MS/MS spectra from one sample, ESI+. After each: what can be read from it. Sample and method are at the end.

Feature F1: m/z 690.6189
strong (>30%): 369.3519 [C27H45+]
medium (5-30%): 397.3820 [C29H49+] 413.2659 690.6184 [C47H80NO2+ (precursor)]
weak (<5%): 135.1154 147.1158 161.1327 175.1461 203.1772 233.2258 243.2114 247.2412 259.2446 287.2752
-> Fragments are those of a cholesteryl ester. Mass fits CE 20:4, C47H76O2, as [M+NH4]+. tR 679 s.

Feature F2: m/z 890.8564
strong (>30%): 593.5880 [C39H77O3+] 617.5886 [C41H77O3+] 890.8562 [C57H112NO5+ (precursor)]
medium (5-30%): 575.5043 589.5566 [C39H73O3+] 591.5728 [C39H75O3+] 603.5355 782.5702 873.8281 [C57H109O5+ (loss of NH3)]
weak (<5%): 619.6011 758.5710
-> Ion formula probably C57H112NO5+. tR 679 s.

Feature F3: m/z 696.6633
strong (>30%): 369.3517 [C27H45+] 397.3833 [C29H49+] 581.5419
medium (5-30%): 147.1168 [C11H15+] 149.0225 161.1324 [C12H17+] 243.2114 [C18H27+] 327.2276 328.2332 391.2869 696.6693 [C47H86NO2+ (precursor)]
weak (<5%): 315.3066 579.5317 694.4267
-> [M+NH4]+ of CE 20:1, C47H82O2 (rule-based lipid annotation). Double-bond position and branching are not determined. tR 681 s.

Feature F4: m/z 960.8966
strong (>30%): 695.5739 960.8961 [C61H118NO6+ (precursor)]
medium (5-30%): 575.5054 [C37H67O4+] 580.5390 603.5344 [C39H71O4+] 661.6150 [C43H81O4+] 663.6298 [C43H83O4+] 687.6273 [C45H83O4+]
weak (<5%): 327.2282 616.1783 631.5588 633.5832 659.5954 [C43H79O4+] 689.6564
-> [M+NH4]+ of TG 58:2, C61H114O6 (rule-based lipid annotation). Sum composition; the individual chains are not resolved. tR 688 s.

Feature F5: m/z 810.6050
strong (>30%): 369.3507 [C27H45+] 810.6005 [C46H85NO8P+ (precursor)]
medium (5-30%): 184.0723 [C5H15NO4P+] 690.6172
weak (<5%): 124.9996 147.1157 175.1466 243.2114 287.2791 413.2675 627.5321 751.5156 808.0157
-> Fragments are those of a phosphatidylcholine. Mass fits PC 38:4, C46H84NO8P, as [M+H]+. Only the total of carbons and double bonds is known. tR 690 s.

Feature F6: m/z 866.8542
strong (>30%): 579.5350 593.5871 [C39H77O3+]
medium (5-30%): 551.5035 565.5560 [C37H73O3+] 782.5686 849.8279 [C55H109O5+ (loss of NH3)]
weak (<5%): 621.6194
-> Ion formula probably C55H112NO5+. tR 693 s.

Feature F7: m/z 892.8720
strong (>30%): 593.5872 [C39H77O3+] 619.6033 [C41H79O3+] 892.8705 [C57H114NO5+ (precursor)]
medium (5-30%): 577.5190 591.5724 [C39H75O3+] 605.5485 875.8416 [C57H111O5+ (loss of NH3)]
weak (<5%): 565.5546 [C37H73O3+] 621.6188 [C41H81O3+] 647.6356 845.6767
-> Ion formula probably C57H114NO5+. tR 694 s.

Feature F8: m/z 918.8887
strong (>30%): 617.5870 [C41H77O3+] 619.6030 [C41H79O3+] 621.6181 [C41H81O3+] 897.8254 918.8859 [C59H116NO5+ (precursor)]
medium (5-30%): 591.5707 [C39H75O3+] 603.5340 645.6188 [C43H81O3+] 901.8583 [C59H113O5+ (loss of NH3)]
weak (<5%): 575.5039 577.5166 589.5555 631.5668 647.6357 [C43H83O3+]
-> Ion formula probably C59H116NO5+. tR 695 s.

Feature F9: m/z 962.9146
strong (>30%): 962.9124 [C61H120NO6+ (precursor)]
medium (5-30%): 577.5187 [C37H69O4+] 663.6287 [C43H83O4+] 689.6442 [C45H85O4+]
weak (<5%): 549.4868 605.5486 [C39H73O4+] 633.5825 [C41H77O4+] 635.5967 [C41H79O4+] 661.6130 [C43H81O4+] 691.6616 945.8811
-> [M+NH4]+ of TG 58:1, C61H116O6 (rule-based lipid annotation). Sum composition; the individual chains are not resolved. tR 700 s.

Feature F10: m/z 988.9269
strong (>30%): 988.9283 [C63H122NO6+ (precursor)]
medium (5-30%): 575.5042 [C37H67O4+] 579.5353 [C37H71O4+] 603.5346 [C39H71O4+] 687.6285 [C45H83O4+] 689.6458 [C45H85O4+] 691.6596 [C45H87O4+] 715.6609 [C47H87O4+]
weak (<5%): 631.5673 [C41H75O4+] 659.5999 [C43H79O4+] 661.6074 [C43H81O4+] 694.5372 971.9022 985.7634
-> [M+NH4]+ of TG 60:2, C63H118O6 (rule-based lipid annotation). tR 703 s.

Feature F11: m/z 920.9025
strong (>30%): 619.6011 [C41H79O3+] 621.6184 [C41H81O3+] 647.6340 [C43H83O3+] 920.9011 [C59H118NO5+ (precursor)]
medium (5-30%): 577.5185 593.5863 [C39H77O3+] 605.5498 903.8754 [C59H115O5+ (loss of NH3)]
weak (<5%): 551.5023 579.5336 591.5701 [C39H75O3+] 633.5835 649.6509 894.8848
-> Ion formula probably C59H118NO5+. tR 712 s.

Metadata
Species: Mus musculus
Study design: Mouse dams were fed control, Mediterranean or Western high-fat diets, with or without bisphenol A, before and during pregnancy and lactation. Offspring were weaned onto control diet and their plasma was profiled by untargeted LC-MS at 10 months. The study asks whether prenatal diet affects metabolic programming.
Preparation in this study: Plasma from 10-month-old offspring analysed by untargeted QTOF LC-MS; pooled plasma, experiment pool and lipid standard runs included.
Sample: treatment: maternal Western diet plus BPA; time: 10 months; material: plasma
Data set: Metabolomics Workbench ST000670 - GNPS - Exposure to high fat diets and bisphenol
